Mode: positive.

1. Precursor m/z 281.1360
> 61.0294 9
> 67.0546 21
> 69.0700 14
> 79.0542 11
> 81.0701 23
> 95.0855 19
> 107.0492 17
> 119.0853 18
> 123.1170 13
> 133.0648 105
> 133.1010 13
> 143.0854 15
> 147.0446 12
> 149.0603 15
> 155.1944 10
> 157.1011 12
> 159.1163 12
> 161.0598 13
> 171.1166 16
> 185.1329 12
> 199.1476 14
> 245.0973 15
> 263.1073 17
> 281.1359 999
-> Ion formula C13H22NaO5+; adduct and structure open. Another ion of the same compound would help confirm this. Confidence 0.95. Elutes at 262 s.
Assigned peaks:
61.0294 = C2H5O2+
67.0546 = C5H7+
69.0700 = C5H9+
79.0542 = C6H7+
81.0701 = C6H9+
95.0855 = C7H11+ (loss of C6H11NaO5)
107.0492 = C7H7O+ (loss of C6H15NaO4)
119.0853 = C9H11+ (loss of C4H11NaO5)
123.1170 = C9H15+ (loss of C4H7NaO5)
133.0648 = C9H9O+ (loss of C4H13NaO4)
143.0854 = C11H11+ (loss of C2H11NaO5)
147.0446 = C9H7O2+ (loss of C4H15NaO3)
149.0603 = C9H9O2+ (loss of C4H13NaO3)
157.1011 = C12H13+ (loss of CH9NaO5)
159.1163 = C12H15+ (loss of CH7NaO5)
161.0598 = C10H9O2+ (loss of C3H13NaO3)
281.1359 = C13H22NaO5+ (precursor)

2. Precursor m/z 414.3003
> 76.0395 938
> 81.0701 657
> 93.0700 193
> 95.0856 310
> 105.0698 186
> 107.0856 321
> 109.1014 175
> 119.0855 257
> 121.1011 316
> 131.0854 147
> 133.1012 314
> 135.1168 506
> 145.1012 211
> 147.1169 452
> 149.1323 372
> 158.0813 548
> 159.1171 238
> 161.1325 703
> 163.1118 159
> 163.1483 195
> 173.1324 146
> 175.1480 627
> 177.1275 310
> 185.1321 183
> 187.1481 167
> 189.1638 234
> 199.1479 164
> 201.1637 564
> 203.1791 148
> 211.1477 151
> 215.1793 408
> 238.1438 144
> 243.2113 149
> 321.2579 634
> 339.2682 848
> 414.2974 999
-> No annotation. Elutes at 264 s.

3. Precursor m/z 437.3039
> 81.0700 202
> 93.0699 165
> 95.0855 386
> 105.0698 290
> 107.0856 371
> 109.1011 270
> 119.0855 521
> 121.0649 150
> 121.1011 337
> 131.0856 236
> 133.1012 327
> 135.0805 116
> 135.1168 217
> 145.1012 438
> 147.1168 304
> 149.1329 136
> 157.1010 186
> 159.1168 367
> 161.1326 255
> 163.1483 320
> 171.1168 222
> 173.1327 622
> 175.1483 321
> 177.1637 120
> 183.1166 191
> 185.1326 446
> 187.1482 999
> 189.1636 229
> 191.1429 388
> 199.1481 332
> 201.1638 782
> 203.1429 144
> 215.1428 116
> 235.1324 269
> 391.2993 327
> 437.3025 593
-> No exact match. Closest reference: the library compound, C=C(C)C1CCC2(C(=O)O)CCC3(C)C(CCC4C5(C)CCC(=O)C(C)(C)C5C(O)CC43C)C12 ([M+H-H2O]+ 453.3363), shifted by -16.0313 (-CH4). That gives C29H41O3+. The formula is firmer than the structure. Elutes at 272 s.
Assigned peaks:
81.0700 = C6H9+
93.0699 = C7H9+
105.0698 = C8H9+
107.0856 = C8H11+
109.1011 = C8H13+
119.0855 = C9H11+
131.0856 = C10H11+
145.1012 = C11H13+
147.1168 = C11H15+
149.1329 = C11H17+
157.1010 = C12H13+
159.1168 = C12H15+
161.1326 = C12H17+
163.1483 = C12H19+
171.1168 = C13H15+
173.1327 = C13H17+
175.1483 = C13H19+
177.1637 = C13H21+
185.1326 = C14H17+
187.1482 = C14H19+
189.1636 = C14H21+
199.1481 = C15H19+
201.1638 = C15H21+
203.1429 = C14H19O+
215.1428 = C15H19O+
391.2993 = C28H39O+ (loss of CH2O2)
437.3025 = C29H41O3+ (precursor)

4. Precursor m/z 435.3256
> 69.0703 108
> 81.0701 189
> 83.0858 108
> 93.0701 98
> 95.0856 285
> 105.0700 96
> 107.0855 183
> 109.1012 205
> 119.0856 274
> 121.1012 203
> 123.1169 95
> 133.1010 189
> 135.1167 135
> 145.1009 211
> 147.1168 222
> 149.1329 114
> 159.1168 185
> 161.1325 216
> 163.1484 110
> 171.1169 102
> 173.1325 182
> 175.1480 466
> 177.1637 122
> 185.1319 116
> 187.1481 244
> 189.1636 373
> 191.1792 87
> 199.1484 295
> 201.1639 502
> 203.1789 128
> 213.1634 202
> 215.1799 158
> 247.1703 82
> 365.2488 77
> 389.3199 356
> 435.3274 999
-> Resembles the [M+H-H2O]+ spectrum of 3-Hydroxy-11-ursen-28,13-olide (CC1CCC23CCC4(C)C5(C)CCC6C(C)(C)C(O)CCC6(C)C5C=CC4(OC2=O)C3C1C, m/z 437.3414); the precursor differs by -H2. Ion formula C30H43O2+. The link is tentative. Elutes at 274 s.
Assigned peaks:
81.0701 = C6H9+
93.0701 = C7H9+
95.0856 = C7H11+
105.0700 = C8H9+
107.0855 = C8H11+
109.1012 = C8H13+
119.0856 = C9H11+
123.1169 = C9H15+
145.1009 = C11H13+
147.1168 = C11H15+
149.1329 = C11H17+
159.1168 = C12H15+
161.1325 = C12H17+
163.1484 = C12H19+
171.1169 = C13H15+
173.1325 = C13H17+
175.1480 = C13H19+
177.1637 = C13H21+
185.1319 = C14H17+
187.1481 = C14H19+
189.1636 = C14H21+
191.1792 = C14H23+
199.1484 = C15H19+
201.1639 = C15H21+
203.1789 = C15H23+
213.1634 = C16H21+
215.1799 = C16H23+
247.1703 = C16H23O2+ (loss of C14H20)
389.3199 = C29H41+ (loss of CH2O2)
435.3274 = C30H43O2+ (precursor)

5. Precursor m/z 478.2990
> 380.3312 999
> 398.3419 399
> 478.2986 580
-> Tentative composition C27H44NO4S+. Confidence 0.63. Elutes at 276 s.
Assigned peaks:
380.3312 = C27H42N+ (loss of H2O4S)
398.3419 = C27H44NO+ (loss of SO3)
478.2986 = C27H44NO4S+ (precursor)

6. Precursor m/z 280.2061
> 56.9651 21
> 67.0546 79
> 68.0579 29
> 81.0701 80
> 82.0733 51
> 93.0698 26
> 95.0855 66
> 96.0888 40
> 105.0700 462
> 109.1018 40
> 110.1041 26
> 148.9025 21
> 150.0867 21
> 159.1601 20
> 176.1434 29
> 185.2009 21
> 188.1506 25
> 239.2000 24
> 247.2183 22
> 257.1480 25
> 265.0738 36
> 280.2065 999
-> Ion formula C20H26N+; adduct and structure open. Confidence 0.96. Elutes at 282 s.
Assigned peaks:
67.0546 = C5H7+
81.0701 = C6H9+ (loss of C14H17N)
93.0698 = C7H9+ (loss of C13H17N)
95.0855 = C7H11+ (loss of C13H15N)
105.0700 = C8H9+ (loss of C12H17N)
109.1018 = C8H13+ (loss of C12H13N)
176.1434 = C12H18N+ (loss of C8H8)
280.2065 = C20H26N+ (precursor)

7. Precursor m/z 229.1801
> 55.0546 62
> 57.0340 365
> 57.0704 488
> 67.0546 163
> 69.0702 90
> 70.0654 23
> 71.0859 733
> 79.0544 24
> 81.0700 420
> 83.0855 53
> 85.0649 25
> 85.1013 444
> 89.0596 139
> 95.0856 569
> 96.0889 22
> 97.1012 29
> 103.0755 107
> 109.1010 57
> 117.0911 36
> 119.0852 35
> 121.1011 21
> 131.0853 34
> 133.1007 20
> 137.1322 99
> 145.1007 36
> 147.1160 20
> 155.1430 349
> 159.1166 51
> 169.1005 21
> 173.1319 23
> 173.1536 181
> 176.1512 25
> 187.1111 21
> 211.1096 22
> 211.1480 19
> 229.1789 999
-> [M+H-H2O]+ of MG 10:0, C13H26O4. Confidence 0.93. Elutes at 286 s.
Assigned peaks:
55.0546 = C4H7+ (loss of C9H18O3)
57.0340 = C3H5O+ (loss of C10H20O2)
57.0704 = C4H9+ (loss of C9H16O3)
67.0546 = C5H7+ (loss of C8H18O3)
69.0702 = C5H9+ (loss of C8H16O3)
71.0859 = C5H11+ (loss of C8H14O3)
81.0700 = C6H9+ (loss of C7H16O3)
83.0855 = C6H11+ (loss of C7H14O3)
85.1013 = C6H13+ (loss of C7H12O3)
95.0856 = C7H11+ (loss of C6H14O3)
97.1012 = C7H13+ (loss of C6H12O3)
103.0755 = C5H11O2+ (loss of C8H14O)
109.1010 = C8H13+ (loss of C5H12O3)
117.0911 = C6H13O2+ (loss of C7H12O)
119.0852 = C9H11+ (loss of C4H14O3)
131.0853 = C10H11+ (loss of C3H14O3)
137.1322 = C10H17+ (loss of C3H8O3)
145.1007 = C11H13+ (loss of C2H12O3)
155.1430 = C10H19O+ (loss of C3H6O2)
159.1166 = C12H15+ (loss of CH10O3)
173.1536 = C10H21O2+ (loss of C3H4O)
229.1789 = C13H25O3+ (precursor)

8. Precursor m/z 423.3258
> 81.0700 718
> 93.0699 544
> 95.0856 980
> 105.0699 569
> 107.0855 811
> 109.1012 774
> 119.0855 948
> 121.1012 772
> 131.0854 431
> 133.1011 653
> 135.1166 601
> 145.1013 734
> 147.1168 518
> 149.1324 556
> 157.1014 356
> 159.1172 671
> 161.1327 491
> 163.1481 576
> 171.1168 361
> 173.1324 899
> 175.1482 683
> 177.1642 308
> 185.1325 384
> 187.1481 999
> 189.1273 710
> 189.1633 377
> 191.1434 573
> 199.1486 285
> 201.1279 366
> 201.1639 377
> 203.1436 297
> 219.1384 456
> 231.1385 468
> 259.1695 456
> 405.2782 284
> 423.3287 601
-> Unassigned. Elutes at 310 s.

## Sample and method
Source given for the study: environmental samples
Mass spectrometer: Q Exactive
Study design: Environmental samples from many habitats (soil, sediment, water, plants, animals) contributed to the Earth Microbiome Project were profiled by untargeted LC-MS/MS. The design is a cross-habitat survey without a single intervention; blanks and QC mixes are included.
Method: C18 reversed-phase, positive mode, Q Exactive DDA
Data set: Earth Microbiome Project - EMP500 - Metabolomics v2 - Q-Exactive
